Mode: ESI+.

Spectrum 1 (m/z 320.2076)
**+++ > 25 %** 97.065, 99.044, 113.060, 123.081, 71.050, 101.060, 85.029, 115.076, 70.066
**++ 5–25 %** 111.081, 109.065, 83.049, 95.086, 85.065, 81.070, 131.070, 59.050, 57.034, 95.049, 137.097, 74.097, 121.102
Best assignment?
The ion is C15H30NO6+. Estimated probability 0.97. RT = 167 s.
Fragment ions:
  57.034 C3H5O+
  59.050 C3H7O+
  71.050 C4H7O+
  81.070 C6H9+
  83.049 C5H7O+
  85.029 C4H5O2+
  85.065 C5H9O+
  95.049 C6H7O+
  95.086 C7H11+
  97.065 C6H9O+
  99.044 C5H7O2+
  101.060 C5H9O2+
  109.065 C7H9O+
  111.081 C7H11O+
  113.060 C6H9O2+
  115.076 C6H11O2+
  121.102 C9H13+
  131.070 C6H11O3+
  137.097 C9H13O+

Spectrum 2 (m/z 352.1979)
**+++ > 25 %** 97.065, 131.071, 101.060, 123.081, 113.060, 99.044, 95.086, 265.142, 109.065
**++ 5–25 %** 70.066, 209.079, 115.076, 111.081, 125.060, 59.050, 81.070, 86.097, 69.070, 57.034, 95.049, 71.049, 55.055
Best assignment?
The ion is C15H30NO8+. Estimated probability 0.95. RT = 161 s.
Fragment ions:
  55.055 C4H7+
  57.034 C3H5O+
  59.050 C3H7O+
  69.070 C5H9+
  71.049 C4H7O+
  81.070 C6H9+
  95.049 C6H7O+
  95.086 C7H11+
  97.065 C6H9O+
  99.044 C5H7O2+
  101.060 C5H9O2+
  109.065 C7H9O+
  111.081 C7H11O+
  113.060 C6H9O2+
  115.076 C6H11O2+
  125.060 C7H9O2+
  131.071 C6H11O3+

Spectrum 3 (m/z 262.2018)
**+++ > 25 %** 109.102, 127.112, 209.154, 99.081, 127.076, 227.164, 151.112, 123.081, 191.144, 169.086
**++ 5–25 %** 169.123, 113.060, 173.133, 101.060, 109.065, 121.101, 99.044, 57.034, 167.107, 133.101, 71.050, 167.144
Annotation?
Likely formula C13H24O4 ([M+NH4]+, ion C13H28NO4+). Estimated probability 0.97. RT = 171 s.
Structure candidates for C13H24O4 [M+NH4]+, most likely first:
  CC(=O)CCC(O)C1(C)CCC(C(C)(C)O)O1 (0.11)
  none of these (0.89)
Fragment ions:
  57.034 C3H5O+
  71.050 C4H7O+
  99.044 C5H7O2+
  99.081 C6H11O+
  101.060 C5H9O2+
  109.065 C7H9O+
  109.102 C8H13+
  113.060 C6H9O2+
  121.101 C9H13+
  127.076 C7H11O2+
  127.112 C8H15O+
  133.101 C10H13+
  151.112 C10H15O+
  167.107 C10H15O2+ loss of C3H13NO2
  167.144 C11H19O+ loss of C2H9NO3
  169.123 C10H17O2+ loss of C3H11NO2
  173.133 C13H17+ loss of H11NO4
  191.144 C13H19O+ loss of H9NO3
  209.154 C13H21O2+ loss of 2 H2O + NH3
  227.164 C13H23O3+ loss of H2O + NH3

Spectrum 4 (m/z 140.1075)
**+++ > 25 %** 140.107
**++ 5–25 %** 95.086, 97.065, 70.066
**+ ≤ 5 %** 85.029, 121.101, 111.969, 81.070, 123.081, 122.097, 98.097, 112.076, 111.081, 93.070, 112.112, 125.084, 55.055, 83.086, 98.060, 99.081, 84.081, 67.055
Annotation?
The ion is C8H14NO+. Estimated probability 0.98. RT = 158 s.
Fragment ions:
  55.055 C4H7+ loss of C4H7NO
  67.055 C5H7+ loss of C3H7NO
  70.066 C4H8N+ loss of C4H6O
  81.070 C6H9+ loss of C2H5NO
  83.086 C6H11+ loss of C2H3NO
  84.081 C5H10N+ loss of C3H4O
  93.070 C7H9+ loss of CH5NO
  95.086 C7H11+ loss of CH3NO
  97.065 C6H9O+ loss of C2H5N
  98.060 C5H8NO+ loss of C3H6
  98.097 C6H12N+ loss of C2H2O
  99.081 C6H11O+ loss of C2H3N
  111.081 C7H11O+ loss of CH3N
  112.076 C6H10NO+ loss of C2H4
  112.112 C7H14N+ loss of CO
  122.097 C8H12N+ loss of H2O
  140.107 C8H14NO+ precursor

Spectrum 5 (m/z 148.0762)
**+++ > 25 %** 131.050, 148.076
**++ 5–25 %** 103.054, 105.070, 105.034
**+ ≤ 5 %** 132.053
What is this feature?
The ion is C9H10NO+. Likely class: Cinnamic acids and derivatives. Estimated probability 1.00. RT = 169 s.
Fragment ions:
  103.054 C8H7+ loss of CH3NO
  105.034 C7H5O+ loss of C2H5N
  105.070 C8H9+ loss of HNCO
  131.050 C9H7O+ loss of NH3
  148.076 C9H10NO+ precursor

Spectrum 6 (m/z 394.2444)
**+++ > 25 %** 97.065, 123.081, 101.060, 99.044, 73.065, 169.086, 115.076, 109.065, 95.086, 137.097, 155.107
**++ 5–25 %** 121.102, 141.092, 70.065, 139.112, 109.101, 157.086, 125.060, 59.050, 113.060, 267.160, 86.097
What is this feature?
Likely formula C18H32O8 ([M+NH4]+, ion C18H36NO8+). Estimated probability 0.99. RT = 170 s.
Fragment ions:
  59.050 C3H7O+
  73.065 C4H9O+
  95.086 C7H11+
  97.065 C6H9O+
  99.044 C5H7O2+
  101.060 C5H9O2+
  109.065 C7H9O+
  109.101 C8H13+
  113.060 C6H9O2+
  115.076 C6H11O2+
  121.102 C9H13+
  125.060 C7H9O2+
  137.097 C9H13O+
  139.112 C9H15O+
  141.092 C8H13O2+
  155.107 C9H15O2+
  157.086 C8H13O3+
  169.086 C9H13O3+
  267.160 C15H23O4+

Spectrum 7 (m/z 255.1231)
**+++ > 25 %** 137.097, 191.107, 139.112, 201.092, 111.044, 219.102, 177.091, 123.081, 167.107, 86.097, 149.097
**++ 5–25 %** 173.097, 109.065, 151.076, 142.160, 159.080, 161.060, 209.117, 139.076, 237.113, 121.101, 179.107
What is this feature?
Level 4: C13H19O5+. RT = 165 s.
Fragment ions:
  109.065 C7H9O+
  111.044 C6H7O2+
  121.101 C9H13+
  137.097 C9H13O+
  139.076 C8H11O2+
  139.112 C9H15O+
  149.097 C10H13O+
  151.076 C9H11O2+
  159.080 C11H11O+ loss of C2H8O4
  161.060 C10H9O2+ loss of C3H10O3
  167.107 C10H15O2+ loss of C3H4O3
  173.097 C12H13O+ loss of CH6O4
  177.091 C11H13O2+ loss of C2H6O3
  179.107 C11H15O2+ loss of C2H4O3
  191.107 C12H15O2+ loss of CH2O2 + H2O
  201.092 C13H13O2+ loss of 3 H2O
  209.117 C12H17O3+ loss of CH2O2
  219.102 C13H15O3+ loss of 2 H2O
  237.113 C13H17O4+ loss of H2O

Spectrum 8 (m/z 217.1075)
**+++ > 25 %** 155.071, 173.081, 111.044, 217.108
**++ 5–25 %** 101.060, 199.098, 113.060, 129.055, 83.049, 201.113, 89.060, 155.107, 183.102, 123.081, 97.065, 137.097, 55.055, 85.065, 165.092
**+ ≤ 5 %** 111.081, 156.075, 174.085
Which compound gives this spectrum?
The ion is C10H17O5+. Estimated probability 0.99. RT = 160 s.
Fragment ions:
  55.055 C4H7+
  83.049 C5H7O+
  85.065 C5H9O+
  89.060 C4H9O2+
  97.065 C6H9O+
  101.060 C5H9O2+
  111.044 C6H7O2+
  111.081 C7H11O+
  113.060 C6H9O2+
  129.055 C6H9O3+ loss of C4H8O2
  137.097 C9H13O+ loss of CH4O4
  155.071 C8H11O3+ loss of C2H6O2
  155.107 C9H15O2+ loss of CH2O3
  173.081 C8H13O4+ loss of C2H4O
  217.108 C10H17O5+ precursor

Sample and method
Organism: Homo sapiens
MS platform: Q Exactive
Study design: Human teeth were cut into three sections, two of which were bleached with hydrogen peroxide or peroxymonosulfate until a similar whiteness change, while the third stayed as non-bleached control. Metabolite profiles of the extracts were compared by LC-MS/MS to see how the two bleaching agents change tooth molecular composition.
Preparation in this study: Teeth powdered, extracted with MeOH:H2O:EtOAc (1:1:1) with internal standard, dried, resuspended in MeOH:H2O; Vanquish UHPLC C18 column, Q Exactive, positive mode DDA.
Treatment: peroxymonosulfate bleaching
Method: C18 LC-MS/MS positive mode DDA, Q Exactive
Material: tooth crown (enamel and dentin)
Title: phase 3 300 human teeth samples
